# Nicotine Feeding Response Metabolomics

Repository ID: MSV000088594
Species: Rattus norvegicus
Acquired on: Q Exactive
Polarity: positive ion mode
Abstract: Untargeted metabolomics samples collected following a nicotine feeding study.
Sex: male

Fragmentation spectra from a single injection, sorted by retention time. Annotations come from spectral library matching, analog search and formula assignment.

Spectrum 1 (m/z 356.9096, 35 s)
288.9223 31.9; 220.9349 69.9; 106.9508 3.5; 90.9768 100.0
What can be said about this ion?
Unassigned.

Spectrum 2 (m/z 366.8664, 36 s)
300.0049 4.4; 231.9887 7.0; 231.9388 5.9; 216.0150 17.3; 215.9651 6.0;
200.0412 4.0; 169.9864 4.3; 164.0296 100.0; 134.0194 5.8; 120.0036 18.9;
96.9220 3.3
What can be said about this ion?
Unknown.

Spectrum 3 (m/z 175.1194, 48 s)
175.1194 100.0 C6H15N4O2+ precursor; 159.0766 17.5; 158.0926 23.6 C6H12N3O2+; 158.0031 3.4; 157.1087 5.4 C6H13N4O+;
151.9379 3.2; 134.0452 9.7; 130.0980 23.8 C5H12N3O+; 128.9512 6.8; 125.0029 8.2;
116.0709 69.4 C5H10NO2+; 115.0869 5.8 C5H11N2O+; 113.0712 10.1 C5H9N2O+; 112.0871 6.4 C5H10N3+; 112.0759 12.7;
106.9921 4.6; 97.0078 3.1; 88.0395 10.8; 72.0812 6.1 C4H10N+; 71.0688 3.6;
70.0655 96.4 C4H8N+; 60.0561 72.7
Best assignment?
[M+H]+ of C6H14N4O2. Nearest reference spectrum Arginine, N=C(N)NCCCC(N)C(=O)O; the fit is partial, so an isomer is as likely. Class: Organic acids and derivatives > Carboxylic acids and derivatives.

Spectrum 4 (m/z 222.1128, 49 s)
222.1128 100.0 C12H16NO3+ precursor; 200.9731 4.8; 179.1264 4.9; 178.1231 48.8 C11H16NO+; 177.9570 3.3;
174.9940 2.1; 172.9526 3.8; 164.9307 8.6; 163.0392 14.4 C9H7O3+; 156.9827 3.9;
155.9751 5.2; 144.0662 2.1; 141.9593 2.0; 135.0445 16.8 C8H7O2+; 120.0528 4.2;
119.0495 51.5 C8H7O+; 118.0417 2.4; 91.0544 16.4 C7H7+; 61.0401 9.7; 60.0449 2.6 C2H6NO+;
59.0735 3.9; 58.0657 54.3 C3H8N+
Identity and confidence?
Composition C12H16NO3+; not identified further.
Ranked candidates for C12H16NO3 [M]+: C[N+](C)(C)CC(=O)c1ccc(C(=O)O)cc1 (in silico): 0.09; C[N+](C)(C)C(C(=O)O)C(=O)c1ccccc1 (in silico): 0.07; none of these: 0.84

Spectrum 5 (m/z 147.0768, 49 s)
147.0767 4.8 C5H11N2O3+ precursor; 131.0537 5.4; 130.0867 15.6; 130.0503 75.5 C5H8NO3+; 102.0551 14.0 C4H8NO2+;
101.0712 4.2 C4H9N2O+; 88.9527 3.2; 85.0479 3.2; 84.0810 34.6; 84.0446 100.0 C4H6NO+
Best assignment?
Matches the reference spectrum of Glutamine. Formula C5H10N2O3, ion [M+H]+, structure NC(=O)CCC(N)C(=O)O. Compound class: Organic acids and derivatives / Carboxylic acids and derivatives.

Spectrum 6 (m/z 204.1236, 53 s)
204.1236 42.8 C9H18NO4+ precursor; 145.0499 16.0 C6H9O4+; 144.1023 4.0 C7H14NO2+; 109.0651 3.0; 86.0320 4.2;
85.0286 100.0 C4H5O2+ acylcarnitine marker; 60.0813 18.9 C3H10N+ protonated trimethylamine
Identity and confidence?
C9H18NO4, seen as [M]+. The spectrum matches Acetylcarnitine, CC(=O)OC(CC(=O)O)C[N+](C)(C)C (MSI level 2). Belongs to Lipids and lipid-like molecules / Fatty Acyls.

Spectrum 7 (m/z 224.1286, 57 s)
224.1284 100.0 C12H18NO3+ precursor; 200.9731 9.6; 182.0815 3.3 C9H12NO3+; 180.1029 2.0 C10H14NO2+; 177.9566 13.8;
174.9937 2.7; 172.9528 3.9; 166.0584 5.6; 165.0550 40.8 C9H9O3+; 156.9825 3.4;
155.9750 11.8; 153.9593 2.1; 137.9644 2.4; 137.0795 2.8; 136.0759 2.0 C8H10NO+;
121.0652 19.2 C8H9O+; 119.0496 2.7 C8H7O+; 93.0700 29.6 C7H9+; 91.0542 4.2 C7H7+; 79.0546 8.9 C6H7+;
60.0813 8.7 C3H10N+; 58.0657 13.3 C3H8N+
Best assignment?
Composition C12H18NO3+; not identified further.

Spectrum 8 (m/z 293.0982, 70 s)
293.0980 10.8 C10H17N2O8+ precursor; 161.0640 6.4; 160.0607 100.0 C6H10NO4+; 133.0692 3.4; 132.0660 59.8 C5H10NO3+;
114.0553 7.2 C5H8NO2+; 88.0394 5.0 C3H6NO2+; 86.0602 5.8 C4H8NO+; 74.0604 3.7 C3H8NO+
Which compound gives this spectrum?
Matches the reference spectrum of EDTA. Formula C10H16N2O8, ion [M+H]+, structure O=C(O)CN(CCN(CC(=O)O)CC(=O)O)CC(=O)O. (Organic acids and derivatives > Carboxylic acids and derivatives)

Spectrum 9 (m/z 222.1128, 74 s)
222.1127 100.0 C12H16NO3+ precursor; 200.9729 11.6; 179.1264 3.4; 178.9905 2.2; 178.1230 43.3 C11H16NO+;
177.9568 4.3; 165.0549 9.4 C9H9O3+; 163.0392 11.5 C9H7O3+; 156.9826 4.7; 155.9751 9.5;
141.9594 1.7; 135.0443 11.7 C8H7O2+; 121.0650 6.2 C8H9O+; 120.0529 3.7; 119.0495 49.6 C8H7O+;
93.0700 7.8 C7H9+; 91.0544 10.1 C7H7+; 79.0545 2.0 C6H7+; 75.8740 1.8; 60.0813 3.6 C3H10N+;
59.0734 5.3; 58.0656 47.0 C3H8N+
What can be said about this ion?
Composition C12H16NO3+; not identified further.

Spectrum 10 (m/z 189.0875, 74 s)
189.0875 18.7 C7H13N2O4+ precursor; 160.0609 3.2; 143.0819 7.7 C6H11N2O2+; 130.0741 3.8; 114.0553 4.2 C5H8NO2+;
105.9631 4.0; 103.0584 4.5; 102.0552 100.0 C4H8NO2+; 70.0655 3.8; 58.0656 9.5 C3H8N+;
56.0500 17.4 C3H6N+
What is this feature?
Composition C7H13N2O4+; not identified further. Likely class: Carboxylic acids and derivatives. May be an in-source fragment.

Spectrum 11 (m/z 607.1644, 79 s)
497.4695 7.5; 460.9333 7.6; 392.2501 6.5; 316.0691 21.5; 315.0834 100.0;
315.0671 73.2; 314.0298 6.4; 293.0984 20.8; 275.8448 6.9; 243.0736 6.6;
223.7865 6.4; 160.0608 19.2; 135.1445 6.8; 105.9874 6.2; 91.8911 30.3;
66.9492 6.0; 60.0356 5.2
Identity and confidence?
No confident match or formula.

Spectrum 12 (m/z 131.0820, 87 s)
131.0820 100.0 C5H11N2O2+ precursor; 114.0554 8.0 C5H8NO2+; 113.0711 2.9; 103.0584 3.6; 103.0544 12.8;
102.0552 89.5 C4H8NO2+; 101.0711 3.1; 100.0395 6.0 C4H6NO2+; 90.0551 4.0 C3H8NO2+; 88.0395 18.0 C3H6NO2+;
87.0919 6.7 C4H11N2+; 86.0966 25.8; 86.0602 10.2 C4H8NO+; 85.0762 30.9 C4H9N2+; 74.0604 19.4 C3H8NO+;
72.0686 15.0; 70.0655 4.3 C4H8N+; 60.0449 5.1 C2H6NO+; 58.0657 15.1 C3H8N+; 56.0500 36.4 C3H6N+
Which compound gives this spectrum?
C5H11N2O2+; most likely C5H10N2O2 as [M+H]+. No structure assigned.
Ranked candidates for C5H10N2O2 [M+H]+: 2-imidazolidin-1-ylacetic acid, O=C(O)CN1CCNC1: 0.26; none of these: 0.74

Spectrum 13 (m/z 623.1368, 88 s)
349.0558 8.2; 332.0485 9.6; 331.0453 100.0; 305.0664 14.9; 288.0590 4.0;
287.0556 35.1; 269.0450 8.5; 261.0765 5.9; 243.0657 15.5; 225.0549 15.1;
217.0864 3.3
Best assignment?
No confident match or formula.

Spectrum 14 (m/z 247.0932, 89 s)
247.0930 14.0 C9H15N2O6+ precursor; 188.0799 5.1; 161.0640 6.3; 160.0608 100.0 C6H10NO4+; 133.0695 4.4;
132.0660 77.5 C5H10NO3+; 116.0710 10.7 C5H10NO2+; 114.0553 13.5 C5H8NO2+; 102.0552 14.5 C4H8NO2+; 88.0396 8.7 C3H6NO2+;
86.0602 9.1 C4H8NO+; 74.0604 5.9 C3H8NO+
What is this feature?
Composition C9H15N2O6+; not identified further. Likely class: Carboxylic acids and derivatives.
Ranked candidates: O=C(O)CN(CO)CCN(CC(=O)O)CC(=O)O as [M+H-H2O]+: 0.17; C=[N+](CCN(CC(=O)O)CC(=O)O)CC(=O)O as [M]+: 0.06; none of these: 0.77

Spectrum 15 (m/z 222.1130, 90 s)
222.1129 100.0 C12H16NO3+ precursor; 200.9732 6.7; 179.1263 3.2; 178.1231 58.6 C11H16NO+; 177.9568 7.8;
176.0553 3.9; 165.0551 17.1 C9H9O3+; 164.0426 3.6; 163.0392 21.5 C9H7O3+; 155.9752 7.9;
135.0446 18.7 C8H7O2+; 121.0651 7.6 C8H9O+; 120.0527 6.9; 119.0495 69.5 C8H7O+; 118.0415 3.6;
93.0700 12.1 C7H9+; 91.0544 18.4 C7H7+; 79.0547 3.4 C6H7+; 60.0813 8.6 C3H10N+; 59.0735 7.3;
59.0690 3.0; 58.0657 68.3 C3H8N+
Best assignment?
Composition C12H16NO3+; not identified further.

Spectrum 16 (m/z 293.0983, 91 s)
293.0982 11.1 C10H17N2O8+ precursor; 161.0639 7.2; 160.0607 100.0 C6H10NO4+; 133.0692 3.0; 132.0659 57.2 C5H10NO3+;
114.0553 6.0 C5H8NO2+; 88.0395 5.2 C3H6NO2+; 86.0602 5.5 C4H8NO+
What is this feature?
Neutral formula C10H16N2O8 ([M+H]+); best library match EDTA, SMILES O=C(O)CN(CCN(CC(=O)O)CC(=O)O)CC(=O)O. Belongs to Carboxylic acids and derivatives.

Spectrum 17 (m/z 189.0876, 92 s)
189.0875 19.6 C7H13N2O4+ precursor; 160.0607 3.3; 143.0820 7.7 C6H11N2O2+; 132.0660 3.2; 130.0741 3.8;
114.0553 3.7; 103.0585 4.7; 102.0552 100.0 C4H8NO2+; 70.0655 3.8; 58.0657 9.2 C3H8N+;
56.0500 16.1 C3H6N+
What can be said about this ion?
Composition C7H13N2O4+; not identified further. Likely class: Carboxylic acids and derivatives. May be an in-source fragment.

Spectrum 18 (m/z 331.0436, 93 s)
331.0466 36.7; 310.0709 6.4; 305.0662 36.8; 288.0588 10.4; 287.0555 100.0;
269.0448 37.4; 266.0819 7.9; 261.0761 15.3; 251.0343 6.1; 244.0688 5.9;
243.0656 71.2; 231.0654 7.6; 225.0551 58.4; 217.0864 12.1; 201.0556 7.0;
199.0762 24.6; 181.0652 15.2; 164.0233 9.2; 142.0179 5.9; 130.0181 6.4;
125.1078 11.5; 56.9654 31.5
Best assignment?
Not annotated.

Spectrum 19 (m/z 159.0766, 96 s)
159.0767 91.3 C6H11N2O3+ precursor; 132.0660 71.9 C5H10NO3+; 131.0820 12.2 C5H11N2O2+; 130.0696 5.7; 130.0503 31.6 C5H8NO3+;
129.0662 100.0 C5H9N2O2+; 114.0553 23.7 C5H8NO2+; 113.9640 7.1; 102.0552 35.1 C4H8NO2+; 88.0395 18.7 C3H6NO2+;
86.0602 27.3 C4H8NO+; 85.0762 4.4 C4H9N2+; 74.0604 13.4 C3H8NO+; 72.0448 5.3 C3H6NO+; 60.0449 8.6 C2H6NO+;
56.0500 12.6 C3H6N+
Best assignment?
Composition C6H11N2O3+; not identified further. Likely class: Carboxylic acids and derivatives.
Ranked candidates for C6H10N2O3 [M+H]+: 2-[cyanomethyl(2-hydroxyethyl)amino]acetic acid, N#CCN(CCO)CC(=O)O: 0.20; none of these: 0.80

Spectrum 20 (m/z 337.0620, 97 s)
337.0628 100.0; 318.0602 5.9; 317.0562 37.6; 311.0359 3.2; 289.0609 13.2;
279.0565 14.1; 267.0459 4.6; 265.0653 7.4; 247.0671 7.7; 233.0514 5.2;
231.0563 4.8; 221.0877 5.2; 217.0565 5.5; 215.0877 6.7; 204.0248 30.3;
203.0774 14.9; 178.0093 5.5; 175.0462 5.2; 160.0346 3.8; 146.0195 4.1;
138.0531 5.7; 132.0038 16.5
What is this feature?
No annotation.

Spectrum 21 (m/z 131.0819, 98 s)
131.0820 99.5 C5H11N2O2+ precursor; 114.0552 7.0 C5H8NO2+; 113.0712 3.2; 103.0585 4.6; 102.0552 100.0 C4H8NO2+;
101.0712 3.2; 100.0395 5.6 C4H6NO2+; 88.0395 18.2 C3H6NO2+; 87.0919 8.1 C4H11N2+; 86.0966 22.7;
86.0602 10.1 C4H8NO+; 85.0762 31.7 C4H9N2+; 74.0604 24.0 C3H8NO+; 72.0686 17.2; 70.0655 4.6 C4H8N+;
60.0449 6.5 C2H6NO+; 58.0657 19.4 C3H8N+; 56.0500 39.9 C3H6N+
Which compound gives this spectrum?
C5H11N2O2+; most likely C5H10N2O2 as [M+H]+. No structure assigned.
Ranked candidates for C5H10N2O2 [M+H]+: 2-imidazolidin-1-ylacetic acid, O=C(O)CN1CCNC1: 0.26; none of these: 0.74

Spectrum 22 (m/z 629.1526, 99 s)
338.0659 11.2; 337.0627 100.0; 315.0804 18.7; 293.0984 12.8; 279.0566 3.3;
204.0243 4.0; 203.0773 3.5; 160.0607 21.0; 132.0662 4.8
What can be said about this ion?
No annotation.

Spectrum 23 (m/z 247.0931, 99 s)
247.0927 13.0 C9H15N2O6+ precursor; 188.0798 5.6; 161.0641 8.3; 160.0607 100.0 C6H10NO4+; 133.0692 3.8;
132.0660 69.7 C5H10NO3+; 116.0709 10.2 C5H10NO2+; 114.0553 15.3 C5H8NO2+; 102.0552 13.7 C4H8NO2+; 88.0395 6.9 C3H6NO2+;
86.0603 7.5 C4H8NO+; 74.0604 4.6 C3H8NO+; 70.0655 3.6
Annotation?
Composition C9H15N2O6+; not identified further. Likely class: Carboxylic acids and derivatives.
Ranked candidates: O=C(O)CN(CO)CCN(CC(=O)O)CC(=O)O as [M+H-H2O]+: 0.17; C=[N+](CCN(CC(=O)O)CC(=O)O)CC(=O)O as [M]+: 0.06; none of these: 0.77

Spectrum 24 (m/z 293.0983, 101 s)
293.0982 11.0 C10H17N2O8+ precursor; 161.0639 6.7; 160.0606 100.0 C6H10NO4+; 133.0692 3.1; 132.0659 56.5 C5H10NO3+;
114.0553 6.3 C5H8NO2+; 88.0394 4.8 C3H6NO2+; 86.0602 4.8 C4H8NO+
Identity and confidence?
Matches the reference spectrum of EDTA. Formula C10H16N2O8, ion [M+H]+, structure C(C(=O)O)N(CCN(CC(=O)O)CC(=O)O)CC(=O)O. (Organic acids and derivatives / Carboxylic acids and derivatives)

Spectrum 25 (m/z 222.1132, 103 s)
222.1128 100.0 C12H16NO3+ precursor; 200.9732 8.7; 179.1266 6.6; 178.1231 47.0 C11H16NO+; 177.9566 5.6;
165.0549 13.0 C9H9O3+; 163.0393 7.7 C9H7O3+; 156.9828 3.6; 155.9752 9.7; 137.9644 3.5;
135.0443 11.6 C8H7O2+; 130.0502 2.2 C5H8NO3+; 121.0651 5.3 C8H9O+; 120.0529 4.5; 119.0495 50.9 C8H7O+;
118.0415 2.5; 93.0700 7.1 C7H9+; 91.0544 17.4 C7H7+; 79.0545 3.9 C6H7+; 60.0813 3.7 C3H10N+;
59.0734 3.7; 58.0657 53.7 C3H8N+
What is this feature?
Composition C12H16NO3+; not identified further.
